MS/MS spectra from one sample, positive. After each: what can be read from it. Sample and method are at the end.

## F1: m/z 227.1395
strong (>30%): 86.0965 [C5H12N+] 227.1393 [C11H19N2O3+ precursor]
medium (5-30%): 86.0601 [C4H8NO+] 114.0549 [C5H8NO2+] 126.0549 [C6H8NO2+] 140.0706 [C7H10NO2+ (loss of C4H9NO)] 167.0703 [C9H11O3+ (loss of C2H8N2)] 168.0654 [C8H10NO3+ (loss of C3H9N)] 182.0447 199.1440 [C10H19N2O2+ (loss of CO)] 210.0397
weak (<5%): 68.0498 [C4H6N+] 70.0654 87.0997 95.0489 98.0601 114.0914 120.0444 121.0648 124.0392 129.1020 136.1120 [C9H14N+ (loss of C2H5NO3)] 138.0187 138.0550 152.0705 153.1389 163.0389 164.0338 166.0497 177.0546 180.0654 181.1336 182.1176 [C10H16NO2+ (loss of CH3NO)] 194.1286 210.1127
Call: C11H19N2O3+; most likely C11H18N2O3 as [M+H]+. No structure assigned. Likely class: Carboxylic acids and derivatives. (p = 0.99). RT = 100 s.
Possible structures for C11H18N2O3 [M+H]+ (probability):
  CC(C)CC1NC(=O)C2C(O)CCN2C1=O, p=0.30
  cyclo(L-Leu-L-4-Hyp), CC(C)CC1NC(=O)C2CC(O)CN2C1=O, p=0.11
  CC(C)CC1N=C(O)C2CCC(O)N2C1=O, p=0.06
  CCC(C)C1NC(=O)C2C(O)CCN2C1=O, p=0.04
  not listed, p=0.49

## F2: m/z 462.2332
strong (>30%): 247.1326 [C15H19O3+] 265.1430 [C15H21O4+]
medium (5-30%): 119.0855 [C9H11+] 135.0803 [C9H11O+] 159.1168 [C12H15+] 161.0961 [C11H13O+] 165.0909 [C10H13O2+] 175.0753 [C11H11O2+] 175.1115 [C12H15O+] 187.1116 [C13H15O+] 199.1116 [C14H15O+] 201.1272 [C14H17O+] 203.1064 [C13H15O2+] 211.1116 [C15H15O+] 217.1223 [C14H17O2+] 229.1222 [C15H17O2+] 248.1360 266.1463
weak (<5%): 85.0285 [C4H5O2+] 95.0491 [C6H7O+] 105.0699 109.0648 111.0440 [C6H7O2+] 113.0597 123.0803 137.0960 145.1012 147.0803 [C10H11O+] 157.1012 [C12H13+] 159.0805 [C11H11O+] 173.0960 173.1324 [C13H17+] 189.0910 189.1272 193.0858 [C11H13O3+] 235.1324
Call: C21H36NO10+; most likely C21H32O10 as [M+NH4]+. No structure assigned. Likely class: Prenol lipids. (p = 0.99). RT = 91 s.
Possible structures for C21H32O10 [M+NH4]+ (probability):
  dihydrophaseic acid 4-O-glucoside, CC(C=CC1(O)C2(C)COC1(C)CC(OC1OC(CO)C(O)C(O)C1O)C2)=CC(=O)O, p=0.28
  CC1C2(OC3OC(CO)C(O)C(O)C3O)CC34CC(=O)OC3(CC(O)C4C)C1(C)CO2, p=0.05
  not listed, p=0.67

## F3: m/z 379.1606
strong (>30%): 73.0651 [C4H9O+] 85.0285 [C4H5O2+] 97.0284 [C5H5O2+] 101.0597 [C5H9O2+] 103.0389 [C4H7O3+] 127.0389 [C6H7O3+]
medium (5-30%): 55.0548 [C4H7+] 69.0338 [C4H5O+] 70.0655 72.0811 81.0337 [C5H5O+] 86.0965 99.0440 [C5H7O2+] 109.0284 [C6H5O2+] 128.0422 145.0495 [C6H9O4+] 147.0441 [C9H7O2+] 157.0860 [C8H13O3+] 181.0858 [C10H13O3+] 187.0599 [C8H11O5+] 199.0963 [C10H15O4+] 233.0267 259.1174 [C12H19O6+]
weak (<5%): 71.0494 [C4H7O+] 84.0809 102.0631 115.0755 116.0707 120.0807 129.1021 144.0808 169.0260 169.0862 [C9H13O3+] 171.1491 216.0879 217.1085
Call: Ion formula C16H27O10+; adduct and structure open. (p = 0.97). RT = 99 s

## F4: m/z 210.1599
strong (>30%): 95.0604 [C5H7N2+] 112.0869 [C5H10N3+ (loss of C6H10O)] 163.0585 210.1601 [C11H20N3O+ precursor]
medium (5-30%): 81.0700 [C6H9+] 96.0635 149.0598 151.0755 162.0550 167.0702 169.0971 179.0702 192.1494 [C11H18N3+ (loss of H2O)]
weak (<5%): 107.0491 [C7H7O+] 109.0763 110.0600 113.0904 121.0648 127.0864 128.0704 150.0650 163.1229 164.0602 165.0540 191.0537 193.0990 193.1529
Call: C11H20N3O+; most likely C11H19N3O as [M+H]+. No structure assigned. Likely class: Fatty Acyls. (p = 0.97). RT = 92 s.
Possible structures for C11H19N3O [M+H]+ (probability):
  N-[2-(1H-imidazol-5-yl)ethyl]hexanamide, CCCCCC(=O)NCCc1cnc[nH]1, p=0.15
  N-[2-(1H-imidazol-2-yl)ethyl]-4-methylpentanamide, CC(C)CCC(=O)NCCc1ncc[nH]1, p=0.05
  histamine-C6:0, CCCCCC(=O)NCCc1ncc[nH]1, p=0.04
  not listed, p=0.76

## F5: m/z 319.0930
strong (>30%): 172.0393 [C10H6NO2+]
medium (5-30%): 70.0654 [C4H8N+] 72.0810 84.0445 [C4H6NO+] 86.0965 116.0495 [C8H6N+] 144.0444 [C9H6NO+] 146.0600 [C9H8NO+] 173.0427 188.0705 [C11H10NO2+] 190.0498 [C10H8NO3+] 205.0974 [C11H13N2O2+] 273.0867 [C14H13N2O4+ (loss of CH2O2)] 274.1178 319.0927 [C15H15N2O6+ precursor]
weak (<5%): 70.0290 [C3H4NO+] 84.0809 [C5H10N+] 85.0285 97.0286 102.0550 110.0714 116.0708 120.0807 121.0646 129.1022 130.0648 132.0808 143.0452 143.1179 145.0478 159.0918 [C10H11N2+] 159.1128 182.0812 191.0526 301.0822
Call: C15H15N2O6+; most likely C15H14N2O6 as [M+H]+. No structure assigned. Likely class: Carboxylic acids and derivatives. (p = 0.94). RT = 102 s.
Possible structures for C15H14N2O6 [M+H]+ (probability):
  N#CC(=Cc1ccc(O)cc1)C(=O)NC(CCC(=O)O)C(=O)O (in silico), p=0.22
  not listed, p=0.78

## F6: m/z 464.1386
strong (>30%): 85.0285 [C4H5O2+] 97.0285 [C5H5O2+] 105.0183 [C3H5O4+] 109.0284 [C6H5O2+] 127.0389 [C6H7O3+] 145.0495 [C6H9O4+]
medium (5-30%): 55.0183 [C3H3O+] 69.0338 [C4H5O+] 70.0655 72.0811 73.0286 [C3H5O2+] 81.0336 [C5H5O+] 84.0445 84.0809 86.0602 86.0965 87.0077 [C3H3O3+] 99.0441 [C5H7O2+] 108.0443 110.0713 126.0549 128.0423 129.1021 140.0466 155.0702 [C8H11O3+] 159.0288 [C6H7O5+] 181.0494 [C9H9O4+] 199.0599 [C9H11O5+] 231.0497 [C9H11O7+] 285.1232 303.1330 447.3468
weak (<5%): 103.0389 [C4H7O3+] 129.0181 [C5H5O4+] 213.0396 [C9H9O6+] 248.0770 [C9H14NO7+]
Call: Ion formula C18H26NO13+; adduct and structure open. Likely class: Tannins. (p = 1.00). RT = 101 s

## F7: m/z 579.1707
strong (>30%): 255.0649 [C15H11O4+]
medium (5-30%): 85.0285 [C4H5O2+] 256.0683 417.1178 [C21H21O9+]
weak (<5%): 127.0390 297.0746 418.1211
Call: C27H31O14+; most likely C27H30O14 as [M+H]+. No structure assigned. (p = 0.95). RT = 103 s

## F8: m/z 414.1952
strong (>30%): 85.0285 [C4H5O2+] 103.0390 [C4H7O3+] 127.0389 [C6H7O3+] 145.0495 [C6H9O4+] 163.0600 [C6H11O5+]
medium (5-30%): 70.0654 72.0811 73.0650 [C4H9O+] 81.0337 [C5H5O+] 84.0444 84.0809 86.0965 97.0285 [C5H5O2+] 99.0441 [C5H7O2+] 101.0597 [C5H9O2+] 109.0284 [C6H5O2+] 116.0706 120.0655 128.0424 129.1022 136.0618 162.0410 169.0609 181.0496 [C9H9O4+] 184.0733 [C9H12O4+•] 186.0873 187.0600 [C8H11O5+] 203.0525 259.1174 281.0987 307.1013 379.1598 [C16H27O10+ (loss of H2O + NH3)]
weak (<5%): 69.0338 [C4H5O+] 75.0556 199.0963 [C10H15O4+] 271.0811
Call: C16H32NO11+; most likely C16H28O11 as [M+NH4]+. No structure assigned. (p = 0.96). RT = 100 s

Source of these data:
Sample origin: Mus musculus
Instrument: Q Exactive
Study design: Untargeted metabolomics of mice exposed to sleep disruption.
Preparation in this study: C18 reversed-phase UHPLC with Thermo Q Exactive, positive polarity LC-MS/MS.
Treatment: sleep disruption (group not specified)
Strain: C57BL/6N
Method: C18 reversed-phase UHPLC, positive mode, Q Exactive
Data set: ONR MouseStudy
MassIVE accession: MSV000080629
